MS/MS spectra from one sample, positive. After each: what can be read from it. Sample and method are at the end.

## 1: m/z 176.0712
[176.0712:100.0 [C10H10NO2+ precursor] | 159.0308:9.8 | 158.0606:56.1 [C10H8NO+ (H2O lost)] | 148.0763:8.6 [C9H10NO+ (CO lost)] | 130.0658:83.5 [C9H8N+ (CH2O2 lost)] | 118.0658:9.4 [C8H8N+ (C2H2O2 lost)]]
What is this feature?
Ion C10H10NO2+, likely [M+H]+ of C10H9NO2; structure open. Estimated probability 0.95. RT 1.3 min.

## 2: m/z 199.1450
[199.1447:100.0 [C10H19N2O2+ precursor] | 181.0975:2.1 | 167.1184:32.8 [C9H15N2O+ (CH4O lost)] | 153.1027:2.8 [C8H13N2O+ (C2H6O lost)] | 139.1234:5.1 [C8H15N2+ (C2H4O2 lost)] | 139.0507:1.4 | 128.0711:2.6 [C6H10NO2+ (C4H9N lost)] | 125.0715:1.5 [C6H9N2O+ (C4H10O lost)] | 101.0604:5.5 [C5H9O2+ (C5H10N2 lost)] | 99.0924:35.7 [C5H11N2+] | 82.0659:1.4]
What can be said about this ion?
Ion formula C10H19N2O2+; adduct and structure open. Estimated probability 0.99. RT 1.3 min.

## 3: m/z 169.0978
[169.0977:100.0 [C8H13N2O2+ precursor] | 152.0710:1.5 [C8H10NO2+ (NH3 lost)] | 151.1234:18.1 | 151.0871:25.4 [C8H11N2O+ (H2O lost)] | 141.1027:6.1 [C7H13N2O+ (CO lost)] | 137.1078:1.6 | 136.1000:0.8 | 133.0765:2.1 [C8H9N2+ (2 H2O lost)] | 125.1078:0.8 | 125.0715:4.1 [C6H9N2O+ (C2H4O lost)] | 124.0763:0.9 | 121.0766:5.0 [C7H9N2+ (CH4O2 lost)] | 113.1081:1.0 | 109.0767:3.6 [C6H9N2+ (C2H4O2 lost)] | 98.0608:13.7 [C5H8NO+ (C3H5NO lost)] | 96.0815:1.8 [C6H10N+ (C2H3NO2 lost)]]
Annotation?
Ion formula C8H13N2O2+; adduct and structure open. Estimated probability 0.99. RT 1.1 min.
Candidates for C8H12N2O2 [M+H]+, with the chance of each: Cyclo(-Ala-Pro), CC1N=C(O)C2CCCN2C1=O 0.15; not listed 0.85

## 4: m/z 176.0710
[176.0713:100.0 [C10H10NO2+ precursor] | 158.0607:57.9 [C10H8NO+ (H2O lost)] | 148.0762:8.6 [C9H10NO+ (CO lost)] | 134.0718:4.7 | 130.0657:86.6 [C9H8N+ (CH2O2 lost)] | 118.0658:12.3 [C8H8N+ (C2H2O2 lost)]]
Best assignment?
Ion C10H10NO2+, likely [M+H]+ of C10H9NO2; structure open. Estimated probability 0.94. RT 1.2 min.

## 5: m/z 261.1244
[261.1239:97.1 [C14H17N2O3+ precursor] | 233.1290:10.7 [C13H17N2O2+ (CO lost)] | 233.0960:9.4 | 223.1028:4.8 | 214.0974:3.7 | 208.0975:8.5 [C11H14NO3+ (C3H3N lost)] | 199.0921:8.7 | 181.0977:56.5 [C9H13N2O2+ (C5H4O lost)] | 155.0820:17.1 [C7H11N2O2+] | 154.0742:6.9 | 147.0446:6.2 [C9H7O2+] | 136.0762:100.0 [C8H10NO+] | 136.0431:4.7 | 125.0715:4.0 [C6H9N2O+] | 119.0498:3.6 | 113.0716:3.9 | 107.0498:25.8 [C7H7O+] | 98.0608:18.8 [C5H8NO+]]
What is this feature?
cyclo(tyrosyl-prolyl), O=C1NC(Cc2ccc(O)cc2)C(=O)N2CCCC12 or a close isomer (C14H16N2O3, [M+H]+). Class: Carboxylic acids and derivatives. Estimated probability 0.99. RT 1.2 min.
Candidates for C14H16N2O3 [M+H]+, with the chance of each: cyclo(tyrosyl-prolyl), O=C1NC(Cc2ccc(O)cc2)C(=O)N2CCCC12 0.32; O=C1NC2CCCN(C2=O)C1Cc1ccc(O)cc1 0.05; not listed 0.63

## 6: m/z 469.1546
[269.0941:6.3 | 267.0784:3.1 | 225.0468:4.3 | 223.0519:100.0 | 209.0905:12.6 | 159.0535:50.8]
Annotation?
Unknown. RT 1.1 min.

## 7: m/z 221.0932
[221.0927:100.0 [C11H13N2O3+ precursor] | 203.1169:20.9 | 193.0979:6.7 [C10H13N2O2+ (CO lost)] | 189.0660:4.2 [C10H9N2O2+ (CH4O lost)] | 177.1025:3.9 [C10H13N2O+ (CO2 lost)] | 176.1074:10.1 | 161.0715:51.9 [C9H9N2O+ (C2H4O2 lost)] | 158.0971:12.4 | 148.0762:4.1 [C9H10NO+ (C2H3NO2 lost)] | 136.0763:9.4 [C8H10NO+ (C3H3NO2 lost)] | 133.0653:4.4 [C9H9O+ (C2H4N2O2 lost)] | 132.0688:6.5 [C8H8N2+•] | 120.0814:21.5 [C8H10N+] | 107.0499:22.9 [C7H7O+] | 101.0717:13.8 [C4H9N2O+] | 90.9776:4.3 | 84.0452:5.4 [C4H6NO+] | 81.0344:5.2 [C5H5O+]]
Best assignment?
Ion formula C11H13N2O3+; adduct and structure open. Estimated probability 1.00. RT 1.3 min.
Candidates, with the chance of each: Gly-Tyr, NCC(=O)NC(Cc1ccc(O)cc1)C(=O)O as [M+H-H2O]+ 0.16; O=C1CNC(=O)C(Cc2ccc(O)cc2)N1 as [M+H]+ 0.10; not listed 0.74

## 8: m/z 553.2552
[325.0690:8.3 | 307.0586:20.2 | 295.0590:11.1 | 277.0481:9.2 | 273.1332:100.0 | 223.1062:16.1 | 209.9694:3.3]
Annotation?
Unknown. RT 1.2 min.

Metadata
Listed for the study as a whole: Epicoccum, Bacillus
Instrument: Q Exactive
Preparation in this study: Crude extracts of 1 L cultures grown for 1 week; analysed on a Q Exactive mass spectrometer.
Sample: material: crude extract of culture; time: 1 week
Project: Florida Citrus Strains crude extracts - 02212020
Accession: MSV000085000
